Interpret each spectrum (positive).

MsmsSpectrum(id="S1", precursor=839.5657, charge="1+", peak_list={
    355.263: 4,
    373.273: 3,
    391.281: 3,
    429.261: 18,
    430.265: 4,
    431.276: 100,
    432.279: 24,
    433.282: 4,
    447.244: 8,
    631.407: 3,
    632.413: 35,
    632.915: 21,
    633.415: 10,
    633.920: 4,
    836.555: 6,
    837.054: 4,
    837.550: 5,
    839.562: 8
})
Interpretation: Ion formula C48H80NaO10+; adduct and structure open. Estimated probability 1.00. RT = 325 s.
Peak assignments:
- 355.263 C24H35O2+
- 429.261 C24H38NaO5+
- 431.276 C24H40NaO5+
- 839.562 C48H80NaO10+ precursor

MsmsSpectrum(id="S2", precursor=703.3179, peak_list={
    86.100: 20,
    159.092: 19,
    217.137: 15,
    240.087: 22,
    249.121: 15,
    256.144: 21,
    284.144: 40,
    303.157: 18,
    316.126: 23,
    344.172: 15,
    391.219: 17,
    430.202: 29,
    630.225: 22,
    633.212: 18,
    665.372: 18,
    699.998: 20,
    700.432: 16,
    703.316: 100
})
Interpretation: Unknown. RT = 222 s

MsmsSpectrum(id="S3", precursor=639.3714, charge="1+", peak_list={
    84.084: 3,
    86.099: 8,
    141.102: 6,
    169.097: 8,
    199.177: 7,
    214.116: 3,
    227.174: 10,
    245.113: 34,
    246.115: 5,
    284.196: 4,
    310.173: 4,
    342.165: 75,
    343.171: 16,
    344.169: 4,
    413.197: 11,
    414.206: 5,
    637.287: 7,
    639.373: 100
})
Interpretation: Ion C30H51N6O9+, likely [M+H]+ of C30H50N6O9; structure open. Likely class: Polypeptides. Estimated probability 0.93. RT = 155 s.
Peak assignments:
- 245.113 C10H17N2O5+
- 310.173 C10H24N5O6+
- 639.373 C30H51N6O9+ precursor

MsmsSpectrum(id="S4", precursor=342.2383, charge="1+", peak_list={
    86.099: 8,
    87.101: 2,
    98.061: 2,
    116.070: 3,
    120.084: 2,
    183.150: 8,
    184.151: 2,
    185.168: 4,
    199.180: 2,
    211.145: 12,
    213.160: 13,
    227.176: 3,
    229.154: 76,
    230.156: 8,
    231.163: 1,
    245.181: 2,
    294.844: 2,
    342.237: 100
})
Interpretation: Level 3: C17H31N3O4 | [M+H]+ | diprotin A or isomer | CCC(C)C(N)C(=O)N1CCCC1C(=O)NC(C(=O)O)C(C)CC. RT = 170 s.
Peak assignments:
- 98.061 C5H8NO+
- 183.150 C10H19N2O+ (loss of C7H13NO3)
- 211.145 C11H19N2O2+ (loss of C6H13NO2)
- 229.154 C11H21N2O3+ (loss of C6H11NO)
- 342.237 C17H32N3O4+ precursor

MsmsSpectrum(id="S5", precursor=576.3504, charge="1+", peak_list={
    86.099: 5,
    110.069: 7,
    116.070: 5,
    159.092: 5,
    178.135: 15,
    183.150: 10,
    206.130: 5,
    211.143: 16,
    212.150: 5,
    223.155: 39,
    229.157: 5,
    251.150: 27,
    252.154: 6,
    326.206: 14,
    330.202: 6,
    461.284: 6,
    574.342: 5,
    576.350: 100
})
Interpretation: Ion C28H46N7O6+, likely [M+H]+ of C28H45N7O6; structure open. Likely class: Polypeptides. Estimated probability 0.96. RT = 176 s.
Candidates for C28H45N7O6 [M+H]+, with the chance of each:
- CC(C)CC(NC(=O)C1CCCN1C(=O)C(CC(C)C)NC(=O)C(N)Cc1cnc[nH]1)C(=O)N1CCCC1C(=O)O: 30%
- CCC(C)C(NC(=O)C1CCCN1C(=O)C(NC(=O)C(N)Cc1cnc[nH]1)C(C)CC)C(=O)N1CCCC1C(=O)O (in silico): 4%
- CCC(C)C(NC(=O)C(N)Cc1cnc[nH]1)C(=O)N1CCCC1C(=O)NC(CC(C)C)C(=O)N1CCCC1C(=O)O (in silico): 3%
- not listed: 63%
Peak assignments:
- 159.092 C10H11N2+
- 178.135 C10H16N3+
- 183.150 C10H19N2O+
- 206.130 C11H16N3O+
- 223.155 C10H23O5+
- 229.157 C14H19N3+•
- 326.206 C14H26N6O3+•
- 330.202 C15H28N3O5+
- 576.350 C28H46N7O6+ precursor

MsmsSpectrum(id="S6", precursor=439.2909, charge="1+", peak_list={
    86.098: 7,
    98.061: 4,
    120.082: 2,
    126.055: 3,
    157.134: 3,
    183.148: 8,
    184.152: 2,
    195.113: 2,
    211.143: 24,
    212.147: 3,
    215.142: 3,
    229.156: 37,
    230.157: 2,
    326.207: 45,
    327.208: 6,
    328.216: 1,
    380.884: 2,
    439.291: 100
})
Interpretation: Ion C22H39N4O5+, likely [M+H]+ of C22H38N4O5; structure open. Likely class: Polypeptides. Estimated probability 0.97. RT = 179 s.
Candidates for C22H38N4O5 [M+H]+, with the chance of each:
- CC(C)CC(N)C(=O)N1CCCC1C(=O)N1CCCC1C(=O)NC(CC(C)C)C(=O)O: 9%
- CCC(C)C(N)C(=O)N1CCCC1C(=O)N1CCCC1C(=O)NC(CC(C)C)C(=O)O (in silico): 7%
- CCC(C)C(NC(=O)C1CCCN1C(=O)C1CCCN1C(=O)C(N)CC(C)C)C(=O)O (in silico): 4%
- CCC(C)C(N)C(=O)N1CCCC1C(=O)N1CCCC1C(=O)NC(C(=O)O)C(C)CC (in silico): 4%
- not listed: 76%
Peak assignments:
- 98.061 C5H8NO+
- 126.055 C6H8NO2+
- 157.134 C8H17N2O+
- 229.156 C11H21N2O3+
- 326.207 C16H28N3O4+ (loss of C6H11NO)
- 439.291 C22H39N4O5+ precursor

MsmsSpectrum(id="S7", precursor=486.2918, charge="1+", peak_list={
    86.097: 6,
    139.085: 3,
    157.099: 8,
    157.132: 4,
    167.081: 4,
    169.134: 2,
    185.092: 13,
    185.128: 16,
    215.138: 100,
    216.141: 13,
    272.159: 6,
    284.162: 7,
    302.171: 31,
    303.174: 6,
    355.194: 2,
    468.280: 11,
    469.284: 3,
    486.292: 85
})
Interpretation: Ion C22H40N5O7+, likely [M+H]+ of C22H39N5O7; structure open. Likely class: Polypeptides. Estimated probability 0.98. RT = 147 s.
Candidates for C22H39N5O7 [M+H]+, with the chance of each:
- CC(C)CC(N)C(=O)NC(C)C(=O)NC(CO)C(=O)N1CCCC1C(=O)NC(C(=O)O)C(C)C (in silico): 9%
- CC(C)CC(NC(=O)C(C)N)C(=O)NC(CO)C(=O)N1CCCC1C(=O)NC(C(=O)O)C(C)C (in silico): 3%
- not listed: 88%
Peak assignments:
- 86.097 C5H12N+
- 185.092 C8H13N2O3+
- 302.171 C13H24N3O5+ (loss of C9H16N2O2)
- 486.292 C22H40N5O7+ precursor

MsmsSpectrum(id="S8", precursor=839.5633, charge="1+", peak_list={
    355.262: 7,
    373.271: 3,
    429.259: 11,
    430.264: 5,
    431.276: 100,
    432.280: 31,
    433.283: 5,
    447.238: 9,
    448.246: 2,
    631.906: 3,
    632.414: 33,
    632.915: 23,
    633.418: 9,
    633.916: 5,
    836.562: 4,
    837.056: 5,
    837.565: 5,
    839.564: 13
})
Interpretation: Ion formula C48H80NaO10+; adduct and structure open. Likely class: Steroids and steroid derivatives. Estimated probability 1.00. RT = 326 s.
Peak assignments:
- 429.259 C33H33+
- 431.276 C24H40NaO5+
- 839.564 C48H80NaO10+ precursor

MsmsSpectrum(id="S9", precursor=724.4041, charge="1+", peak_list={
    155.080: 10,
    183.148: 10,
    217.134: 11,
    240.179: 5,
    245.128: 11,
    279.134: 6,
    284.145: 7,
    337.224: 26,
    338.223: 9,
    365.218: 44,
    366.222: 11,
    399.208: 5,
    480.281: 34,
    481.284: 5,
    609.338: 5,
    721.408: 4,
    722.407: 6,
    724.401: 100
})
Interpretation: Ion C37H54N7O8+, likely [M+H]+ of C37H53N7O8; structure open. Likely class: Polypeptides. Estimated probability 0.91. RT = 216 s.
Candidates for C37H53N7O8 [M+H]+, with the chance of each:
- CCC(C)C(NC(=O)C1CCCN1C(=O)CNC(=O)C1CCCN1C(=O)C(Cc1ccccc1)NC(=O)C1CCCN1)C(=O)N1CCCC1C(=O)O (in silico): 15%
- CC(C)CC(NC(=O)C1CCCN1C(=O)CNC(=O)C1CCCN1C(=O)C(Cc1ccccc1)NC(=O)C1CCCN1)C(=O)N1CCCC1C(=O)O (in silico): 3%
- not listed: 82%
Peak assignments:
- 155.080 C5H9N5O+•
- 217.134 C13H17N2O+
- 245.128 C14H17N2O2+
- 279.134 C14H19N2O4+
- 284.145 C9H22N3O7+
- 338.223 C21H28N3O+
- 399.208 C26H27N2O2+
- 480.281 C23H38N5O6+
- 724.401 C37H54N7O8+ precursor

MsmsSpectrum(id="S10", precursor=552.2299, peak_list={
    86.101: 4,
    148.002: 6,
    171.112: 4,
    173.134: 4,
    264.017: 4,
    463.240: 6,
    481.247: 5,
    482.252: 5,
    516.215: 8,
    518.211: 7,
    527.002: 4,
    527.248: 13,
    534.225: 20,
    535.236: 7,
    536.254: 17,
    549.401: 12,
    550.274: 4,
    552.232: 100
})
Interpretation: No confident match or formula. RT = 254 s

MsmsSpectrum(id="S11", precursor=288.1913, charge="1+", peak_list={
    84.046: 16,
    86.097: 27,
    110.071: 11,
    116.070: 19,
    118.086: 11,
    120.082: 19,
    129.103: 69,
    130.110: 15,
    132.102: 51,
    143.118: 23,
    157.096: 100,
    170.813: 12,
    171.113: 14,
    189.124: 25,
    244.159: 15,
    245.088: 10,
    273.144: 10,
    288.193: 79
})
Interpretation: Ion C13H26N3O4+, likely [M+H]+ of C13H25N3O4; structure open. Estimated probability 0.92. RT = 143 s.
Candidates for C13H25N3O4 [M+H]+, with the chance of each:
- Gly-Val-Leu, CC(C)CC(NC(=O)C(NC(=O)CN)C(C)C)C(=O)O: 16%
- Gly-Leu-Val, CC(C)CC(NC(=O)CN)C(=O)NC(C(=O)O)C(C)C: 11%
- Gly-Val-Ile, CCC(C)C(NC(=O)C(NC(=O)CN)C(C)C)C(=O)O: 9%
- Gly-Ile-Val, CCC(C)C(NC(=O)CN)C(=O)NC(C(=O)O)C(C)C: 7%
- not listed: 57%
Peak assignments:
- 86.097 C5H12N+
- 110.071 C5H8N3+ (loss of C8H18O4)
- 118.086 C5H12NO2+ (loss of C8H14N2O2)
- 129.103 C6H13N2O+ (loss of C7H13NO3)
- 132.102 C6H14NO2+ (loss of C7H12N2O2)
- 143.118 C7H15N2O+ (loss of C6H11NO3)
- 157.096 C7H13N2O2+ (loss of C6H13NO2)
- 171.113 C8H15N2O2+ (loss of C5H11NO2)
- 189.124 C8H17N2O3+ (loss of C5H9NO)
- 288.193 C13H26N3O4+ precursor

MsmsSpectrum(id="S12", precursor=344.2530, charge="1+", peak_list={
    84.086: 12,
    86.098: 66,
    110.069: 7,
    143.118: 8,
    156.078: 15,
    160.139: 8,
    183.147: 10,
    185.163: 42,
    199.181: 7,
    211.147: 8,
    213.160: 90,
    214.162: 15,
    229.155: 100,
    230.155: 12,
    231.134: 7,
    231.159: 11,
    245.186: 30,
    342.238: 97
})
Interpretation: Ion C17H34N3O4+, likely [M+H]+ of C17H33N3O4; structure open. Estimated probability 0.95. RT = 175 s.
Peak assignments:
- 86.098 C5H12N+
- 143.118 C7H15N2O+
- 156.078 C6H10N3O2+ (loss of C11H24O2)
- 199.181 C11H23N2O+ (loss of C6H11NO3)
- 213.160 C11H21N2O2+ (loss of C6H13NO2)
- 229.155 C11H21N2O3+ (loss of C6H13NO)
- 231.134 C10H19N2O4+ (loss of C7H15N)
- 231.159 C12H23O4+ (loss of C5H11N3)
- 245.186 C12H25N2O3+ (loss of C5H9NO)

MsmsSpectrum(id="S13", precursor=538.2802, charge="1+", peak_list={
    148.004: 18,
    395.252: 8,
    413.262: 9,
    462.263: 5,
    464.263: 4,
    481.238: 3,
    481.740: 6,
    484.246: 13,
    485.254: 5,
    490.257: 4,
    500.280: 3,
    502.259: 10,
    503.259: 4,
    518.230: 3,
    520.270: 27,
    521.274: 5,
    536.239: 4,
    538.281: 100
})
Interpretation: Level 3: C26H45NO7S | [M+Na]+ | Taurocholic acid or isomer | CC(CCC(O)=NCCS(=O)(=O)O)C1CCC2C3C(O)CC4CC(O)CCC4(C)C3CC(O)C12C The isomer (((3a,7a,14a)-3,7,14-trihydroxy-24-oxocholan-24-yl)amino)ethanesulfonic acid (CC(CCC(=O)NCCS(=O)(=O)O)C1CCC2(O)C3C(O)CC4CC(O)CCC4(C)C3CCC12C) fits about as well. RT = 283 s.
Peak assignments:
- 413.262 C22H39NO4S+•
- 464.263 C23H39NNaO7+ (loss of C3H6S)
- 485.254 C23H42NaO7S+ (loss of C3H3N)
- 520.270 C26H43NNaO6S+ (loss of H2O)
- 538.281 C26H45NNaO7S+ precursor

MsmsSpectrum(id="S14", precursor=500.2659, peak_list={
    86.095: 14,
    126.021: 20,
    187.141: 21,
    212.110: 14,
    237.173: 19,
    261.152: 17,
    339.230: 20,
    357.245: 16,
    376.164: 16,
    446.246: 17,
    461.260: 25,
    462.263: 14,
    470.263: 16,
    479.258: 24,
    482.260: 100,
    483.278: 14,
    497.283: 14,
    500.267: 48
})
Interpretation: No confident match or formula. RT = 223 s

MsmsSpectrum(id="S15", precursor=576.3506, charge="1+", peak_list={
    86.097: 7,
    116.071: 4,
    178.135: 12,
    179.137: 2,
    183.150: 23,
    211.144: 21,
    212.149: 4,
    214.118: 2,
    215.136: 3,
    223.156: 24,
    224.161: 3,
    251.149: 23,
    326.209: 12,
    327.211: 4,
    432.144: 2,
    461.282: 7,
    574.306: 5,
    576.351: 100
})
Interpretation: Ion C28H46N7O6+, likely [M+H]+ of C28H45N7O6; structure open. Likely class: Polypeptides. Estimated probability 0.95. RT = 178 s.
Candidates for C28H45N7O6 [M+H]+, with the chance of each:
- CC(C)CC(NC(=O)C1CCCN1C(=O)C(CC(C)C)NC(=O)C(N)Cc1cnc[nH]1)C(=O)N1CCCC1C(=O)O: 13%
- CCC(C)C(NC(=O)C1CCCN1C(=O)C(NC(=O)C(N)Cc1cnc[nH]1)C(C)CC)C(=O)N1CCCC1C(=O)O (in silico): 4%
- CCC(C)C(NC(=O)C(N)Cc1cnc[nH]1)C(=O)N1CCCC1C(=O)NC(CC(C)C)C(=O)N1CCCC1C(=O)O (in silico): 3%
- not listed: 80%
Peak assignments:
- 86.097 C5H12N+
- 116.071 C5H10NO2+
- 178.135 C12H18O+•
- 183.150 C10H19N2O+
- 211.144 C11H19N2O2+
- 214.118 C9H16N3O3+
- 223.156 C11H19N4O+
- 251.149 C11H23O6+
- 576.351 C28H46N7O6+ precursor

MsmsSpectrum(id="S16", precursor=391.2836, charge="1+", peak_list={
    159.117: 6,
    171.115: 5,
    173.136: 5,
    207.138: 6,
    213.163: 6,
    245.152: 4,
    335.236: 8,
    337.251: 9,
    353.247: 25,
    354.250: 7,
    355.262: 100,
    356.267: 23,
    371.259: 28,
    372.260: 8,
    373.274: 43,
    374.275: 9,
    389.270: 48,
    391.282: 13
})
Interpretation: Ion formula C24H39O4+; adduct and structure open. Likely class: Steroids and steroid derivatives. Estimated probability 1.00. RT = 293 s.
Peak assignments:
- 159.117 C12H15+
- 207.138 C13H19O2+ (loss of C11H20O2)
- 355.262 C24H35O2+ (loss of 2 H2O)
- 373.274 C24H37O3+ (loss of H2O)
- 391.282 C24H39O4+ precursor

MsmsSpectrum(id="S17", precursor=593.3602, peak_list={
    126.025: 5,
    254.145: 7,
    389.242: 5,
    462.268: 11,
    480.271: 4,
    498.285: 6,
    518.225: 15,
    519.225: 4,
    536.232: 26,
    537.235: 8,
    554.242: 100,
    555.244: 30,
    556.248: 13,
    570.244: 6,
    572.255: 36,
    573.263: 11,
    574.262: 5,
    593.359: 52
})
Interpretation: Unassigned. RT = 247 s

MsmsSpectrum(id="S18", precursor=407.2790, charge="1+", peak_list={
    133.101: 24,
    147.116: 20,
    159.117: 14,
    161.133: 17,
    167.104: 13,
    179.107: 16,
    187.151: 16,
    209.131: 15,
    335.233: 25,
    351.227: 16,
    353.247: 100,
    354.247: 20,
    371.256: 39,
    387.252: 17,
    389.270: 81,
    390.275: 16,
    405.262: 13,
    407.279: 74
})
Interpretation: Ion formula C24H39O5+; adduct and structure open. Likely class: Steroids and steroid derivatives. Estimated probability 1.00. RT = 268 s.
Peak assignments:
- 133.101 C10H13+
- 147.116 C11H15+
- 159.117 C12H15+
- 161.133 C12H17+
- 179.107 C11H15O2+
- 353.247 C24H33O2+ (loss of 3 H2O)
- 389.270 C24H37O4+ (loss of H2O)
- 407.279 C24H39O5+ precursor

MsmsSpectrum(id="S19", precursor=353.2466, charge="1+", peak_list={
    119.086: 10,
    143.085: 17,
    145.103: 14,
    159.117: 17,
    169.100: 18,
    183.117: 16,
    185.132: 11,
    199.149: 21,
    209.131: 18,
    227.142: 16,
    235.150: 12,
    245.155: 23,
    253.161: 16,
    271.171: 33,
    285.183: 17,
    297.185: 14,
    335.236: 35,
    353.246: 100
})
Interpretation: Ion formula C24H33O2+; adduct and structure open. Likely class: Steroids and steroid derivatives. Estimated probability 1.00. RT = 323 s.
Peak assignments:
- 119.086 C9H11+
- 143.085 C11H11+
- 159.117 C12H15+ (loss of C12H18O2)
- 183.117 C14H15+ (loss of C10H18O2)
- 185.132 C14H17+ (loss of C10H16O2)
- 199.149 C15H19+ (loss of C9H14O2)
- 245.155 C16H21O2+ (loss of C8H12)
- 271.171 C18H23O2+ (loss of C6H10)
- 297.185 C20H25O2+ (loss of C4H8)
- 335.236 C24H31O+ (loss of H2O)
- 353.246 C24H33O2+ precursor

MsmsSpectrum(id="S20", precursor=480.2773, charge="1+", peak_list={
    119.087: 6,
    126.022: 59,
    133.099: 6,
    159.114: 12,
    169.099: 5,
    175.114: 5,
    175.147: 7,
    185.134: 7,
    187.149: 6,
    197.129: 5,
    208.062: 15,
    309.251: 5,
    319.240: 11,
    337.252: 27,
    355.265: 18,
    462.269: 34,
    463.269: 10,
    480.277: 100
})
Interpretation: Ion formula C26H42NO5S+; adduct and structure open. Likely class: Steroids and steroid derivatives. Possibly formed in the source. Estimated probability 1.00. RT = 239 s.
Peak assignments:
- 119.087 C9H11+
- 126.022 C2H8NO3S+
- 187.149 C14H19+
- 337.252 C24H33O+ (loss of C2H9NO4S)
- 355.265 C24H35O2+ (loss of C2H7NO3S)
- 462.269 C26H40NO4S+ (loss of H2O)
- 480.277 C26H42NO5S+ precursor

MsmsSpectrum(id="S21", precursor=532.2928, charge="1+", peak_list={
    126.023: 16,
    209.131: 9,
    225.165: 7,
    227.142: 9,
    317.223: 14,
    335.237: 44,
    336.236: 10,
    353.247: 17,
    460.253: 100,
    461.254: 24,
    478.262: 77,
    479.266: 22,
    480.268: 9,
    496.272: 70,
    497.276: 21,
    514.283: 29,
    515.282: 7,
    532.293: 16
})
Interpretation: Ion C26H46NO8S+, likely [M+H]+ of C26H45NO8S; structure open. Likely class: Steroids and steroid derivatives. Estimated probability 0.98. RT = 208 s.
Peak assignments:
- 335.237 C24H31O+ (loss of C2H15NO7S)
- 336.236 C20H34NOS+ (loss of C6H12O7)
- 353.247 C24H33O2+ (loss of C2H13NO6S)
- 460.253 C26H38NO4S+ (loss of H8O4)
- 478.262 C26H40NO5S+ (loss of 3 H2O)
- 496.272 C26H42NO6S+ (loss of 2 H2O)
- 514.283 C26H44NO7S+ (loss of H2O)
- 532.293 C26H46NO8S+ precursor

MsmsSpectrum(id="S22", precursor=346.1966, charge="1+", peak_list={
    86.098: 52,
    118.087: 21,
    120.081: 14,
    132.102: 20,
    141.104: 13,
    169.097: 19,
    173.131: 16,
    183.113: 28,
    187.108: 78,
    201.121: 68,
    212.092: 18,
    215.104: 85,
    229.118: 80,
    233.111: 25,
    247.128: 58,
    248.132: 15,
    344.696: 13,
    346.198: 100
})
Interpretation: Ion C15H28N3O6+, likely [M+H]+ of C15H27N3O6; structure open. Estimated probability 0.96. RT = 143 s.
Peak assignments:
- 118.087 C5H12NO2+
- 120.081 C8H10N+
- 132.102 C6H14NO2+
- 169.097 C8H13N2O2+ (loss of C7H15NO4)
- 183.113 C9H15N2O2+ (loss of C6H13NO4)
- 187.108 C8H15N2O3+ (loss of C7H13NO3)
- 212.092 C10H14NO4+ (loss of C5H14N2O2)
- 215.104 C9H15N2O4+ (loss of C6H13NO2)
- 229.118 C10H17N2O4+ (loss of C5H11NO2)
- 247.128 C10H19N2O5+ (loss of C5H9NO)
- 346.198 C15H28N3O6+ precursor

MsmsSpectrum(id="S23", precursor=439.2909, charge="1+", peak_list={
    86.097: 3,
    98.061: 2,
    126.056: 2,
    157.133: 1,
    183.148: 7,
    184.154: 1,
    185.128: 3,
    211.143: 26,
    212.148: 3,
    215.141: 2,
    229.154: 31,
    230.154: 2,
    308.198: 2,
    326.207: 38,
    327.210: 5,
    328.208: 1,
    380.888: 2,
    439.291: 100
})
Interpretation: Ion C22H39N4O5+, likely [M+H]+ of C22H38N4O5; structure open. Estimated probability 0.97. RT = 180 s.
Candidates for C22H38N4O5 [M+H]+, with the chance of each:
- CC(C)CC(N)C(=O)N1CCCC1C(=O)N1CCCC1C(=O)NC(CC(C)C)C(=O)O: 9%
- CCC(C)C(N)C(=O)N1CCCC1C(=O)N1CCCC1C(=O)NC(CC(C)C)C(=O)O (in silico): 7%
- CCC(C)C(NC(=O)C1CCCN1C(=O)C1CCCN1C(=O)C(N)CC(C)C)C(=O)O (in silico): 4%
- CCC(C)C(N)C(=O)N1CCCC1C(=O)N1CCCC1C(=O)NC(C(=O)O)C(C)CC (in silico): 4%
- not listed: 76%
Peak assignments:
- 86.097 C5H12N+
- 98.061 C5H8NO+
- 185.128 C9H17N2O2+
- 229.154 C11H21N2O3+
- 230.154 C15H20NO+
- 308.198 C16H26N3O3+ (loss of C6H13NO2)
- 326.207 C16H28N3O4+ (loss of C6H11NO)
- 439.291 C22H39N4O5+ precursor

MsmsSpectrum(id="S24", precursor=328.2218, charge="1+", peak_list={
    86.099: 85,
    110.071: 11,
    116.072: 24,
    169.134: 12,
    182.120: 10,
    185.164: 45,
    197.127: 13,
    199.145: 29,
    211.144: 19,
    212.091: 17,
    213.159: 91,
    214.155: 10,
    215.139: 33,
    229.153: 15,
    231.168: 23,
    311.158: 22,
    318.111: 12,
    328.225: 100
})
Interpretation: Ion formula C16H30N3O4+; adduct and structure open. Estimated probability 0.91. RT = 153 s.
Candidates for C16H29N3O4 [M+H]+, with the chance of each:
- Ile-Val-Pro, CCC(C)C(N)C(=O)NC(C(=O)N1CCCC1C(=O)O)C(C)C: 15%
- Val-Ile-Pro, CCC(C)C(NC(=O)C(N)C(C)C)C(=O)N1CCCC1C(=O)O: 14%
- Leu-Val-Pro, CC(C)CC(N)C(=O)NC(C(=O)N1CCCC1C(=O)O)C(C)C: 11%
- Val-Leu-Pro, CC(C)CC(NC(=O)C(N)C(C)C)C(=O)N1CCCC1C(=O)O: 9%
- not listed: 51%
Peak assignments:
- 110.071 C5H8N3+
- 116.072 C5H10NO2+
- 169.134 C9H17N2O+ (loss of C7H13NO3)
- 185.164 C10H21N2O+ (loss of C6H9NO3)
- 199.145 C10H19N2O2+ (loss of C6H11NO2)
- 211.144 C11H19N2O2+ (loss of C5H11NO2)
- 212.091 C10H14NO4+ (loss of C6H16N2)
- 213.159 C11H21N2O2+ (loss of C5H9NO2)
- 214.155 C10H20N3O2+ (loss of C6H10O2)
- 215.139 C10H19N2O3+ (loss of C6H11NO)
- 328.225 C16H30N3O4+ precursor

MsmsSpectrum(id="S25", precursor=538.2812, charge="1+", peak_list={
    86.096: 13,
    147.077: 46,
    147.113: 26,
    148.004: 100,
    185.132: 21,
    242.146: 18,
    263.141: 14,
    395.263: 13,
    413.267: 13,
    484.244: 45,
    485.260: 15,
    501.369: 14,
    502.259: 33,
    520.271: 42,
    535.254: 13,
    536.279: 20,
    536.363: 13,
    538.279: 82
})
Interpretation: Ion formula C26H45NNaO7S+; adduct and structure open. Likely class: Steroids and steroid derivatives. Estimated probability 0.98. RT = 234 s.
Candidates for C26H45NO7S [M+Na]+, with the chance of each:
- Taurocholic acid, CC(CCC(=O)NCCS(=O)(=O)O)C1CCC2C3C(O)CC4CC(O)CCC4(C)C3CC(O)C12C: 7%
- taurohyocholic acid, CC(CCC(=O)NCCS(=O)(=O)O)C1CCC2C3C(O)C(O)C4CC(O)CCC4(C)C3CCC12C: 3%
- not listed: 90%
Peak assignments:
- 86.096 C5H12N+
- 185.132 C14H17+
- 395.263 C23H39O3S+ (loss of C3H6NNaO4)
- 413.267 C24H38NaO4+ (loss of C2H7NO3S)
- 520.271 C26H43NNaO6S+ (loss of H2O)
- 538.279 C26H45NNaO7S+ precursor

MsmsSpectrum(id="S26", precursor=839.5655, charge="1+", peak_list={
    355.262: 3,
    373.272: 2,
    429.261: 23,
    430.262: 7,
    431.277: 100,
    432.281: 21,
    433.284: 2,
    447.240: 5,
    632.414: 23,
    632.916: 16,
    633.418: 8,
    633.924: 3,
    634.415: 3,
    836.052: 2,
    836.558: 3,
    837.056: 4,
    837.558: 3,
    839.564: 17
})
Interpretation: Ion formula C48H80NaO10+; adduct and structure open. Likely class: Steroids and steroid derivatives. Estimated probability 1.00. RT = 328 s.
Peak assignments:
- 429.261 C24H38NaO5+
- 431.277 C24H40NaO5+
- 447.240 C25H35O7+
- 839.564 C48H80NaO10+ precursor

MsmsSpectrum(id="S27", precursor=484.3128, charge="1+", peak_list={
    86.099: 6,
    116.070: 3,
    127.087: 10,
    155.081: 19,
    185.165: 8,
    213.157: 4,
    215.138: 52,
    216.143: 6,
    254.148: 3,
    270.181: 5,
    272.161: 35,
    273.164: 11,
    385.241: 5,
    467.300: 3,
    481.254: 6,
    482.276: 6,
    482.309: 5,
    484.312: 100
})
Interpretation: Ion C23H42N5O6+, likely [M+H]+ of C23H41N5O6; structure open. Likely class: Polypeptides. Estimated probability 0.95. RT = 165 s.
Candidates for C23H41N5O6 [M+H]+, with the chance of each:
- CC(C)CC(NC(=O)C(N)C(C)C)C(=O)NCC(=O)N1CCCC1C(=O)NC(C(=O)O)C(C)C: 21%
- CCC(C)C(NC(=O)C(N)C(C)C)C(=O)NCC(=O)N1CCCC1C(=O)NC(C(=O)O)C(C)C (in silico): 6%
- CCC(C)C(N)C(=O)NC(C(=O)NCC(=O)N1CCCC1C(=O)NC(C(=O)O)C(C)C)C(C)C (in silico): 3%
- not listed: 70%
Peak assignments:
- 127.087 C6H11N2O+
- 155.081 C5H9N5O+•
- 185.165 C10H21N2O+
- 270.181 C13H24N3O3+
- 272.161 C12H22N3O4+
- 484.312 C23H42N5O6+ precursor

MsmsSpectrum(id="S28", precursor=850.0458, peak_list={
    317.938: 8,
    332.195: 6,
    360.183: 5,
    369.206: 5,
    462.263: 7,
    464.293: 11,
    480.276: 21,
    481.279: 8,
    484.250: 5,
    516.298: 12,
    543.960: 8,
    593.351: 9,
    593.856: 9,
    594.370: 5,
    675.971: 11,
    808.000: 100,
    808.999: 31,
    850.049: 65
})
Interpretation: Not annotated. RT = 247 s

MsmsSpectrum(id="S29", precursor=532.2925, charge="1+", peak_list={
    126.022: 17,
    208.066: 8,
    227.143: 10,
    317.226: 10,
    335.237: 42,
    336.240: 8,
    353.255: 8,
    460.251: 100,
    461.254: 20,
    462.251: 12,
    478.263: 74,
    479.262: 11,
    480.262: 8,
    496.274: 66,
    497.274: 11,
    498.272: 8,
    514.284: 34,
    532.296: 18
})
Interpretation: Ion C26H46NO8S+, likely [M+H]+ of C26H45NO8S; structure open. Likely class: Steroids and steroid derivatives. Estimated probability 0.98. RT = 209 s.
Peak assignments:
- 126.022 C2H8NO3S+
- 227.143 C16H19O+
- 317.226 C24H29+
- 335.237 C24H31O+ (loss of C2H15NO7S)
- 353.255 C17H37O7+ (loss of C9H9NOS)
- 460.251 C26H38NO4S+ (loss of H8O4)
- 462.251 C22H40NO7S+ (loss of C4H6O)
- 478.263 C26H40NO5S+ (loss of 3 H2O)
- 480.262 C22H42NO8S+ (loss of C4H4)
- 496.274 C26H42NO6S+ (loss of 2 H2O)
- 514.284 C26H44NO7S+ (loss of H2O)
- 532.296 C26H46NO8S+ precursor

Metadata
Organism or sample type: Mus musculus
Instrument: maXis
Run details: material: feces; health: SI, NASH, obese; extract: ethanol-water (9:1); method: reverse phase C18, ESI positive, maXis Impact HD; strain: C57Bl/6; treatment: high-fat diet; antibiotics: none; time: 11 months
Title: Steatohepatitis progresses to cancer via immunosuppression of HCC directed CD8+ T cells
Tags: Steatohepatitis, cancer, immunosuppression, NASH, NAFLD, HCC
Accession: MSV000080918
